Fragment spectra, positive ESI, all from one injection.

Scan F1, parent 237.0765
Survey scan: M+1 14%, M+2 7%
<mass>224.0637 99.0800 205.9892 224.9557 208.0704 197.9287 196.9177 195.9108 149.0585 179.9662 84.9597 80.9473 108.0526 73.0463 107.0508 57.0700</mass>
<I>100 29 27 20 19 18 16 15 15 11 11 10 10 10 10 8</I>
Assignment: Not annotated. Retention 14.8 min. Collision energy 32.

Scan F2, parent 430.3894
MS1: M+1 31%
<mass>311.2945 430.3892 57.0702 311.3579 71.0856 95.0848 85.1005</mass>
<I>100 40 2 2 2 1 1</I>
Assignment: The ion is C25H52NO4+. Class: Fatty Acyls. (p = 0.93). Retention 14.8 min. Collision energy 32.
Possible structures for C25H52NO4 [M]+ (probability): 36% bis(2-hydroxyethyl)-methyl-(2-octadecanoyloxyethyl)azanium, CCCCCCCCCCCCCCCCCC(=O)OCC[N+](C)(CCO)CCO; 64% not listed

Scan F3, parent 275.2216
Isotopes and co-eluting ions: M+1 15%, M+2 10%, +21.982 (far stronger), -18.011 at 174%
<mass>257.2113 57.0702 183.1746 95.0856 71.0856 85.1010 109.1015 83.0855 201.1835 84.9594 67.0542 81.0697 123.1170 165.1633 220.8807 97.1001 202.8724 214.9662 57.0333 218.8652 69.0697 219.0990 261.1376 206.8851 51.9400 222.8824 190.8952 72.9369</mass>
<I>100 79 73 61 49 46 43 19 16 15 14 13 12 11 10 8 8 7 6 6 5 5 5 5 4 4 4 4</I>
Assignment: Peaks explained: 257.2113 C15H29O3+, 183.1746 C12H23O+, 95.0856 C7H11+, 85.1010 C6H13+, 71.0856 C5H11+, 57.0702 C4H9+. [M+H]+ of MG 12:0, C15H30O4. (p = 0.93). Retention 14.6 min. Collision energy 32.

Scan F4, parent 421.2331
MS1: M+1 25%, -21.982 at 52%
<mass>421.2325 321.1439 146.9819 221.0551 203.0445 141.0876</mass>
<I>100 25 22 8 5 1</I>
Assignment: Fragment formulas: 321.1439 C12H27NaO6P+, 221.0551 C6H15NaO5P+, 203.0445 C6H13NaO4P+, 146.9819 C2H5NaO4P+. Likely formula C18H39O7P ([M+Na]+, ion C18H39NaO7P+). Class: Organic phosphoric acids and derivatives. (p = 1.00). Retention 14.7 min. Collision energy 32.
Possible structures for C18H39O7P [M+Na]+ (probability): 17% Tri(butoxyethyl)phosphate, CCCCOCCOP(=O)(OCCOCCCC)OCCOCCCC; 83% not listed

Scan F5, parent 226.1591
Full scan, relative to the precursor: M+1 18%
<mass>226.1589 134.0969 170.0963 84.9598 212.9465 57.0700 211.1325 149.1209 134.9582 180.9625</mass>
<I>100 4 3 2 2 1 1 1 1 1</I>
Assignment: The ion is C16H20N+. Class: Benzene and substituted derivatives. (p = 1.00). Retention 14.8 min. Collision energy 32.

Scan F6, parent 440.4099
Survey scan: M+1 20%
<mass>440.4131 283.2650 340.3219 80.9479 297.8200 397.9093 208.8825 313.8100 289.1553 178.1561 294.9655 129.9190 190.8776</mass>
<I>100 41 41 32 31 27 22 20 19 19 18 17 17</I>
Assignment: Unknown. Retention 14.7 min. Collision energy 32.

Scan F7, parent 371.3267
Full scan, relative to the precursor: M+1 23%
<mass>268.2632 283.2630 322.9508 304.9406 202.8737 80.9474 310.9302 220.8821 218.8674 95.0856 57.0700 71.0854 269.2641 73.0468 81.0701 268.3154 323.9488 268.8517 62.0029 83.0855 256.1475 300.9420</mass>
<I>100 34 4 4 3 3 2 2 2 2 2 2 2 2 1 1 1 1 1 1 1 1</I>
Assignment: The ion is C21H43N2O3+. (p = 1.00). Retention 14.6 min. Collision energy 32.

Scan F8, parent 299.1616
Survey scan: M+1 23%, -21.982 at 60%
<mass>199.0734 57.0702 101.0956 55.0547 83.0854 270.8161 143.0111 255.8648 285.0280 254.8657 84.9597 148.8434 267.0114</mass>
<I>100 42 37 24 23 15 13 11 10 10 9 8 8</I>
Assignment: Level 3: C12H27O6P | [M+H]+ | Bis(2-butoxyethyl) hydrogen phosphate or isomer | CCCCOCCOP(=O)(O)OCCOCCCC. Retention 14.7 min. Collision energy 32.

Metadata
Organism or sample type: Homo sapiens
Mass spectrometer: Thermo Q Exactive HF-X Orbitrap
Preparation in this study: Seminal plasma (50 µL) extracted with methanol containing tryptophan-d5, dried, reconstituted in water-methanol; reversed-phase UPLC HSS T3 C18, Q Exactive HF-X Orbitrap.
Sample: clinical group: normal semen quality; material: seminal plasma; birth outcome: Live birth; chromatography: Reversed phase; Acquity UPLC HSS T3 C18 (100 x 2.1mm, 1.8um)
Dataset: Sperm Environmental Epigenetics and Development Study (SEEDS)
